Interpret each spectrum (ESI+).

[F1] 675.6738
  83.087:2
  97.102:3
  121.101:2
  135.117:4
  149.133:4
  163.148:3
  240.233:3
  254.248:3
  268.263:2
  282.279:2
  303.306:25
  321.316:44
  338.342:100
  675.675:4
Ion formula C44H87N2O2+; adduct and structure open. RT 9.8 min.
Fragment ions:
m/z 135.117 C10H15+
m/z 149.133 C11H17+
m/z 303.306 C22H39+
m/z 321.316 C22H41O+
m/z 338.342 C22H44NO+
m/z 675.675 precursor

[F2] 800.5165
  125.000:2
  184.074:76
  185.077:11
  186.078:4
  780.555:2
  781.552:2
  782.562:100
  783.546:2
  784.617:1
phosphatidylcholine; PC 38:9; C46H74NO8P; [M+H]+. RT 9.8 min.
Fragment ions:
m/z 184.074 C5H15NO4P+

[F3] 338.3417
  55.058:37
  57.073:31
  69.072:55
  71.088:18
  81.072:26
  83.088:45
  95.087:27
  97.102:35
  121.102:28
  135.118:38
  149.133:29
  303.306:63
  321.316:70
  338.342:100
Likely formula C22H43NO ([M+H]+, ion C22H44NO+). RT 9.8 min.
Fragment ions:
m/z 95.087 C7H11+
m/z 97.102 C7H13+
m/z 121.102 C9H13+
m/z 135.118 C10H15+
m/z 149.133 C11H17+
m/z 303.306 C22H39+ loss of H2O + NH3
m/z 321.316 C22H41O+ loss of NH3
m/z 338.342 precursor

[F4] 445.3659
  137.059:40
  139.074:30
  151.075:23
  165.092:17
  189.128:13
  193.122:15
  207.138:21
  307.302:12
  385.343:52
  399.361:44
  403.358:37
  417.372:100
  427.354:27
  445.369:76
Ion formula C29H49O3+; adduct and structure open. RT 9.8 min.
Candidates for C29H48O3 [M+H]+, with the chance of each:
0.17 CC(=O)Oc1cc(C)c2c(c1)CCC(C)(CCCC(C)CCCC(C)CCCC(C)C)O2
0.05 CC(=CCC1=C(C)C(=O)C2(C)OC2(C)C1=O)CCCC(C)CCCC(C)CCCC(C)C
0.03 Cc1c(C)c2c(c(C)c1O)CC(=O)C(C)(CCCC(C)CCCC(C)CCCC(C)C)O2
0.75 none of these
Fragment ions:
m/z 137.059 C8H9O2+
m/z 151.075 C9H11O2+
m/z 165.092 C10H13O2+
m/z 189.128 C13H17O+
m/z 193.122 C12H17O2+
m/z 207.138 C13H19O2+
m/z 307.302 C21H39O+
m/z 399.361 C28H47O+ loss of CH2O2
m/z 403.358 C27H47O2+ loss of C2H2O
m/z 417.372 C28H49O2+ loss of CO
m/z 445.369 precursor

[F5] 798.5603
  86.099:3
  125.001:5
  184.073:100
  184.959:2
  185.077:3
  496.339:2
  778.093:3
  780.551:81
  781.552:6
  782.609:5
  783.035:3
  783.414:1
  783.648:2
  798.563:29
Lipid PC 36:4;O (C44H80NO9P, [M+H]+); chains and positions are not fixed. RT 10.0 min.
Fragment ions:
m/z 125.001 C2H6O4P+
m/z 184.073 C5H15NO4P+
m/z 780.551 C44H79NO8P+ loss of H2O
m/z 798.563 precursor

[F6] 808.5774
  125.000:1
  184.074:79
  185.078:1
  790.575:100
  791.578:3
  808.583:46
Likely formula C46H82NO8P ([M+H]+, ion C46H83NO8P+). Class: Glycerophospholipids. RT 9.9 min.
Fragment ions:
m/z 184.074 C5H15NO4P+
m/z 790.575 C46H81NO7P+ loss of H2O
m/z 808.583 precursor

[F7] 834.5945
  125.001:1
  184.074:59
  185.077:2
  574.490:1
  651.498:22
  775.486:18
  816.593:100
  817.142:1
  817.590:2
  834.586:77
Fragments are those of a phosphatidylcholine. Mass fits PC 40:6, C48H84NO8P, as [M+H]+. RT 9.8 min.
Fragment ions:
m/z 184.074 C5H15NO4P+
m/z 816.593 C48H83NO7P+ loss of H2O

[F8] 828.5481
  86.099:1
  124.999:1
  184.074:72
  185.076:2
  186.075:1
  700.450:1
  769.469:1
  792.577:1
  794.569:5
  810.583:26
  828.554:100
PC 40:9, C48H78NO8P, [M+H]+; phosphatidylcholine by its class-specific fragments. RT 10.0 min.
Fragment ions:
m/z 184.074 C5H15NO4P+
m/z 828.554 precursor

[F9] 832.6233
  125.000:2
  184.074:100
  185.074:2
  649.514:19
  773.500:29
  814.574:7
Precursor ion composition C49H87NO7P+; no structure assigned. RT 10.1 min.
Fragment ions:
m/z 184.074 C5H15NO4P+

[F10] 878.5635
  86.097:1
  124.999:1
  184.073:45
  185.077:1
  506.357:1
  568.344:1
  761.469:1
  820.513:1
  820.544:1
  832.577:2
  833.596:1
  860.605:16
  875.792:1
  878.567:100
phosphatidylcholine; PC 44:12; C52H80NO8P; [M+H]+. RT 10.0 min.
Fragment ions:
m/z 184.073 C5H15NO4P+
m/z 878.567 precursor

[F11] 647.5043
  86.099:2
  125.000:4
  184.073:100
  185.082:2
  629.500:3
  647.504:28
Likely formula C35H71N2O6P ([M+H]+, ion C35H72N2O6P+). RT 10.0 min.
Fragment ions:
m/z 184.073 C5H15NO4P+

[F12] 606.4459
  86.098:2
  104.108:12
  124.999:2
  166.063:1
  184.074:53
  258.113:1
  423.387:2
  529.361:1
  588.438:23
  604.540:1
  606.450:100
[M+H]+ of LPC 24:1, C32H64NO7P (rule-based lipid annotation). RT 9.8 min.
Fragment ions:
m/z 86.098 C5H12N+
m/z 104.108 C5H14NO+
m/z 184.074 C5H15NO4P+
m/z 588.438 C32H63NO6P+ loss of H2O
m/z 606.450 precursor

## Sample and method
Organism: Homo sapiens
Mass spectrometer: Q-Tof Premier
Study design: Serum metabolomics of human samples analysed by LC-MS on a Q-Tof Premier.
Material: serum
Method: Q-Tof Premier
Title: serum metabolomics
